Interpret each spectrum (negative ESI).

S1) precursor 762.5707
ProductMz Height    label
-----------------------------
225.2206  8         C15H29O-
253.2154  3
268.2628  3
271.2261  5         C16H31O3-
296.2571  5         C18H34NO2-
300.2886  4
536.5020  3
554.5124  83        C34H68NO4-
716.5651  100       C40H78NO9- loss of CH2O2
Identity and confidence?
Ion formula C41H80NO11-; adduct and structure open. Class: Sphingolipids. Observed at 375 s. CE 35.

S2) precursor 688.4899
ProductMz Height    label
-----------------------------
99.9116   4
122.9211  4
124.0830  4
168.1832  4
203.7617  4
241.2159  6         C15H29O2-
253.2157  63        C16H29O2-
255.2314  100       C16H31O2-
406.3615  4
462.2845  21
552.3339  38
642.3840  21
649.3821  6
688.4895  88        C37H71NO8P- (precursor)
Identity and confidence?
C37H71NO8P-; most likely C37H72NO8P as [M-H]-. No structure assigned. Class: Glycerophospholipids. Observed at 398 s. CE 35.

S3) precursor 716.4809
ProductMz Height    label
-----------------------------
112.9858  100       C2H2NaO4-
123.1250  6
126.0147  6
173.9162  6
215.2424  6
219.0078  7
261.9963  6
272.7653  7
388.9931  7
What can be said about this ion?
Ion formula C38H67N3NaO8-; adduct and structure open. Another ion of the same compound would help confirm this. Observed at 387 s. CE 35.

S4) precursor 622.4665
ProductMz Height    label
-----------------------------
79.0095   3
123.0146  3
150.1423  3
274.1495  3
425.0252  3
455.3875  10        C31H51O2-
467.3894  5
558.4509  10        C35H60NO4- loss of CH2O2 + H2O
576.4608  100       C35H62NO5- loss of CH2O2
622.4634  3         C36H64NO7- (precursor)
Which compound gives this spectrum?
Ion formula C36H64NO7-; adduct and structure open. Observed at 343 s. CE 35.

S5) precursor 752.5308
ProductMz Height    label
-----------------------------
100.0397  6         C4H6NO2-
101.0237  4         C4H5O3-
119.0342  2
178.0710  2
554.5125  4
706.5233  100       C41H72NO8- loss of CH2O2
716.5654  6
752.5336  24        C42H74NO10- (precursor)
What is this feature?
Ion formula C42H74NO10-; adduct and structure open. Class: Prenol lipids. Observed at 376 s. CE 35.

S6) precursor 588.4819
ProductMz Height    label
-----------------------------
112.9849  3
173.1179  2
197.1899  7         C13H25O-
243.1949  14        C14H27O3-
248.8983  3
255.2312  6         C16H31O2-
286.2372  7         C16H32NO3-
298.2365  7         C17H32NO3-
384.8722  3
411.3743  2
542.4287  3
542.4768  100       C32H64NO5- loss of CH2O2
542.5251  3
Which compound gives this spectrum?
Ion formula C33H66NO7-; adduct and structure open. Class: Sphingolipids. Observed at 346 s. CE 35.

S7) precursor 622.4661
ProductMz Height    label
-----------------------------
80.9379   4
100.0397  5         C4H6NO2-
124.0378  3
131.0112  3
239.1198  3
311.7214  4
455.3888  8         C31H51O2-
466.9938  3
467.3876  8
558.4508  10        C35H60NO4- loss of CH2O2 + H2O
576.4614  100       C35H62NO5- loss of CH2O2
Which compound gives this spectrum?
Ion formula C36H64NO7-; adduct and structure open. Observed at 347 s. CE 35.

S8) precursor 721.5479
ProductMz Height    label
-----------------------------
168.0431  24        C4H11NO4P-
268.7876  15
292.3155  13
622.3911  14
661.5316  100
Which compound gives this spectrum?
SM 32:0;O2, C37H77N2O6P, [M+HCOO]-; sphingomyelin by its class-specific fragments. Observed at 346 s. CE 35.

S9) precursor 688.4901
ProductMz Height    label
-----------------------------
121.0764  7
198.9518  6
239.1996  6         C15H27O2-
243.8766  6
253.2159  100       C16H29O2-
255.2314  74        C16H31O2-
337.0016  6
375.2375  6
382.7894  6
461.9038  6
462.2843  34
552.3340  54
642.3843  34
688.4896  85        C37H71NO8P- (precursor)
Best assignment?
C37H71NO8P-; most likely C37H72NO8P as [M-H]-. No structure assigned. Class: Glycerophospholipids. Observed at 407 s. CE 35.

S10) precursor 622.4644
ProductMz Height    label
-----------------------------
112.9850  100       C2H2NaO4-
153.0421  8
199.1110  9
225.8898  7
455.3880  9
520.4484  8
576.4619  53        C33H63NNaO5- loss of CH2O2
Identity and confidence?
Ion formula C34H65NNaO7-; adduct and structure open. Another ion of the same compound would help confirm this. Observed at 407 s. CE 35.

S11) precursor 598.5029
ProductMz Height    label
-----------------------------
76.9185   7
86.0774   7
107.0603  8
280.2640  14        C18H34NO-
366.7630  7
504.4395  7         C32H58NO3- loss of C3H10O3
522.4853  9         C33H64NO3- loss of C2H4O3
552.4983  100       C34H66NO4- loss of CH2O2
579.3900  7
Identity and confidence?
Ion formula C35H68NO6-; adduct and structure open. Observed at 367 s. CE 35.

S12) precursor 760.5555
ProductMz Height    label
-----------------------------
115.0308  3
145.1051  3
184.7781  4
225.2213  10        C15H29O-
271.2256  5         C16H31O3-
312.2529  14        C18H34NO3-
393.7352  5
419.2549  5
504.4762  33        C33H62NO2-
531.4238  5         C30H59O7-
552.4976  39        C34H66NO4-
573.0027  4
714.5502  100       C40H76NO9- loss of CH2O2
755.7655  5
Identity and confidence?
Ion formula C41H78NO11-; adduct and structure open. Class: Sphingolipids. Observed at 347 s. CE 35.

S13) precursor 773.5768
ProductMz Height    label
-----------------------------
100.9330  8
158.9742  9
168.0422  19        C4H11NO4P-
282.2827  5
315.7121  5
409.7072  5
424.8474  5
462.2841  14
463.2868  15
594.3806  9
595.3831  37
713.5578  100       C40H78N2O6P- loss of C2H4O2
719.3635  5
727.4808  29
Annotation?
Lipid SM 36:2;O2 (C41H81N2O6P, [M+HCOO]-); chains and positions are not fixed. Observed at 401 s. CE 35.

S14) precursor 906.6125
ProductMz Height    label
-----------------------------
99.1057   4
105.1176  5
107.0679  7
117.1168  6
121.8602  5
142.0044  6
144.9223  6
157.9527  7
243.1038  10
280.2618  9         C18H34NO-
347.2528  9
536.5034  16        C34H66NO3-
572.3643  10        C26H54NO12-
860.6066  100       C46H86NO13- loss of CH2O2
Best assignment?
Ion formula C47H88NO15-; adduct and structure open. Class: Sphingolipids. Observed at 386 s. CE 35.

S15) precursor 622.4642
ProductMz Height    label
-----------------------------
112.9850  100       C2H2NaO4-
129.1629  6         C9H21-
169.0846  7         C7H14NaO3-
196.2300  6
211.0483  7
288.7411  7
309.7680  6
520.9457  6
576.4617  46        C33H63NNaO5- loss of CH2O2
Best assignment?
Ion formula C34H65NNaO7-; adduct and structure open. Another ion of the same compound would help confirm this. Observed at 404 s. CE 35.

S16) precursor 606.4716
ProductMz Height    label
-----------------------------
100.0398  4
100.9330  4
144.8619  2
158.9745  4
240.9496  2
276.6948  2
331.0428  2
343.2082  3
453.4087  3
469.4031  15        C32H53O2-
481.4037  13        C33H53O2-
560.4665  100       C35H62NO4- loss of CH2O2
589.7650  3
606.4722  31        C36H64NO6- (precursor)
What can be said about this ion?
Ion formula C36H64NO6-; adduct and structure open. Observed at 394 s. CE 35.

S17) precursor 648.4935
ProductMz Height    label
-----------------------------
112.0508  4
153.8992  2
223.0421  3
231.9708  3
469.4017  5
480.2961  3
481.4035  11
560.4672  6
602.4308  3
602.4880  100       C36H64N3O4- loss of CH2O2
612.3899  4
648.4927  14        C37H66N3O6- (precursor)
What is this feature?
Ion formula C37H66N3O6-; adduct and structure open. Class: Prenol lipids. Observed at 398 s. CE 35.

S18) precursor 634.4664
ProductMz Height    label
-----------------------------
155.8124  4
248.9119  4
331.8077  4
359.6551  5
469.4028  7         C32H53O2-
481.4043  6         C33H53O2-
588.4614  100       C36H62NO5- loss of CH2O2
Identity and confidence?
Ion formula C37H64NO7-; adduct and structure open. Observed at 374 s. CE 35.

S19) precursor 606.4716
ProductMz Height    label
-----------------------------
100.9331  10
158.9745  8
159.9746  9
200.9067  5
420.8291  5
440.3983  7
469.4031  13        C32H53O2-
481.4035  15        C33H53O2-
490.1882  5
560.4664  100       C35H62NO4- loss of CH2O2
601.6207  5
606.4736  30        C36H64NO6- (precursor)
Annotation?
Ion formula C36H64NO6-; adduct and structure open. Observed at 401 s. CE 35.

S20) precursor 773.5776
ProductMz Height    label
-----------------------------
100.9329  4
158.9744  6
168.0419  16        C4H11NO4P-
286.1356  3
462.2848  7
463.2863  13
516.4552  3
534.4618  4         C30H65NO4P-
594.3790  4
595.3832  21
648.0889  3
713.4871  6
713.5573  100       C40H78N2O6P- loss of C2H4O2
727.4788  16
What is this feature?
C42H82N2O8P-; most likely C41H81N2O6P as [M+HCOO]-. No structure assigned. Class: Sphingolipids. Observed at 398 s. CE 35.

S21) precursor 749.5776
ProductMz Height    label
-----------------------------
160.8856  2
168.0419  10        C4H11NO4P-
344.3099  3
356.8174  2
406.0667  2
495.4041  3
576.2816  3
648.4883  3
689.5567  100       C38H78N2O6P- loss of C2H4O2
Annotation?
SM 34:0;O2, C39H81N2O6P, [M+HCOO]-; sphingomyelin by its class-specific fragments. Observed at 405 s. CE 35.

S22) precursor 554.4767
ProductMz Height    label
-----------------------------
209.1898  5         C14H25O-
226.2165  2
237.2211  4         C16H29O-
252.2319  8         C16H30NO-
254.2477  2
255.2318  2
268.2259  2
280.2632  12        C18H34NO-
296.2584  2
460.4503  4         C31H58NO- loss of C2H6O4
476.4436  2
478.4608  7         C31H60NO2- loss of C2H4O3
508.4716  100       C32H62NO3- loss of CH2O2
Annotation?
Ion formula C33H64NO5-; adduct and structure open. Class: Sphingolipids. Observed at 403 s. CE 35.

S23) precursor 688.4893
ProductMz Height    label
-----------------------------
140.0110  5         C2H7NO4P-
241.2161  4
253.2158  100       C16H29O2-
255.2314  83        C16H31O2-
267.2316  4         C17H31O2-
452.2765  4
462.2839  7
552.3340  13
642.3839  7
688.4891  93        C37H71NO8P- (precursor)
Identity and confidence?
[M-H]- of PE 16:0_16:1, C37H72NO8P (rule-based lipid annotation). Double-bond positions are not determined. Observed at 405 s. CE 35.

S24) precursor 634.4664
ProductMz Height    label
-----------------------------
112.0397  4         C5H6NO2-
469.4029  3
481.4029  11        C33H53O2-
570.4509  2
588.4611  100       C36H62NO5- loss of CH2O2
634.4661  2         C37H64NO7- (precursor)
What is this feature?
Ion formula C37H64NO7-; adduct and structure open. Observed at 371 s. CE 35.

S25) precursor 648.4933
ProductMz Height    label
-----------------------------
112.0508  4         C4H6N3O-
469.4030  7
481.4030  13
560.4661  6
602.4880  100       C36H64N3O4- loss of CH2O2
648.4935  12        C37H66N3O6- (precursor)
Best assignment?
Ion formula C37H66N3O6-; adduct and structure open. Observed at 388 s. CE 35.

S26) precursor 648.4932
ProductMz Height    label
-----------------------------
112.0509  4         C4H6N3O-
469.4031  8
481.4031  13
560.4661  6
602.4880  100       C36H64N3O4- loss of CH2O2
648.4936  15        C37H66N3O6- (precursor)
What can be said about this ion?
Ion formula C37H66N3O6-; adduct and structure open. Class: Prenol lipids. Observed at 382 s. CE 35.

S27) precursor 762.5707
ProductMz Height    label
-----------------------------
225.2204  11        C15H29O-
271.2254  5         C16H31O3-
296.2571  6         C18H34NO2-
300.2876  2
387.9955  2
414.3016  2
522.4860  3
554.5122  69        C34H68NO4-
681.1246  2
716.5646  100       C40H78NO9- loss of CH2O2
What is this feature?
Ion formula C41H80NO11-; adduct and structure open. Class: Sphingolipids. Observed at 370 s. CE 35.

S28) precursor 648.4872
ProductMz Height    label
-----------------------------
112.0510  4
469.4039  7
481.4033  15
560.4644  4
602.4852  100       C36H64N3O4- loss of CH2O2
648.4929  12        C37H66N3O6- (precursor)
Best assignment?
Ion formula C37H66N3O6-; adduct and structure open. Class: Prenol lipids. Observed at 379 s. CE 35.

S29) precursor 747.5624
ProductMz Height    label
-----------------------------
168.0419  15        C4H11NO4P-
687.5414  100       C38H76N2O6P- loss of C2H4O2
What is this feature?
Fragments are those of a sphingomyelin. Mass fits SM 34:1;O2, C39H79N2O6P, as [M+HCOO]-. Observed at 395 s. CE 35.

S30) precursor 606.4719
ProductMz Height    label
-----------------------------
88.0399   4         C3H6NO2-
100.0399  5         C4H6NO2-
100.9330  8
101.9332  5
147.9867  3
158.9744  4
260.2037  3
440.3945  5
469.4031  12        C32H53O2-
481.4023  12        C33H53O2-
558.7622  4
560.4662  100       C35H62NO4- loss of CH2O2
569.5291  3
606.4721  34        C36H64NO6- (precursor)
Which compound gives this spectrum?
Ion formula C36H64NO6-; adduct and structure open. Observed at 398 s. CE 35.

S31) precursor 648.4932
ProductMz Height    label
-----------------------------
112.0508  4         C4H6N3O-
469.4031  6
481.4035  11
560.4662  6
602.4878  100       C36H64N3O4- loss of CH2O2
648.4935  13        C37H66N3O6- (precursor)
Identity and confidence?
Ion formula C37H66N3O6-; adduct and structure open. Class: Prenol lipids. Observed at 393 s. CE 35.

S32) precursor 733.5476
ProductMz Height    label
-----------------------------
168.0419  18        C4H11NO4P-
177.8699  2
190.8457  2
191.8794  3
303.7215  2
393.9510  2
396.3651  3
673.5258  100       C37H74N2O6P- loss of C2H4O2
Annotation?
sphingomyelin; SM 33:1;O2; C38H77N2O6P; [M+HCOO]-. Observed at 350 s. CE 35.

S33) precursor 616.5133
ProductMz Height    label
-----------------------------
225.2212  11        C15H29O-
253.2161  3
255.2315  5         C16H31O2-
267.2312  5         C17H31O2-
270.2426  2
271.2265  11        C16H31O3-
314.2685  8         C18H36NO3-
326.2682  5         C19H36NO3-
375.2373  5         C19H35O7-
462.2849  6
480.2952  30
570.3449  23
570.5081  100       C34H68NO5- loss of CH2O2
Which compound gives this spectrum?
Ion formula C35H70NO7-; adduct and structure open. Observed at 406 s. CE 35.

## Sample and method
Organism: Homo sapiens
Mass spectrometer: Obitrap ID-X Tribrid
Run details: material: tibial bone; decomposition stage: Skeletonised; method: HILIC, negative ESI, metabolomics; time: 834 days post-mortem; clinical group: deceased body donor
Study: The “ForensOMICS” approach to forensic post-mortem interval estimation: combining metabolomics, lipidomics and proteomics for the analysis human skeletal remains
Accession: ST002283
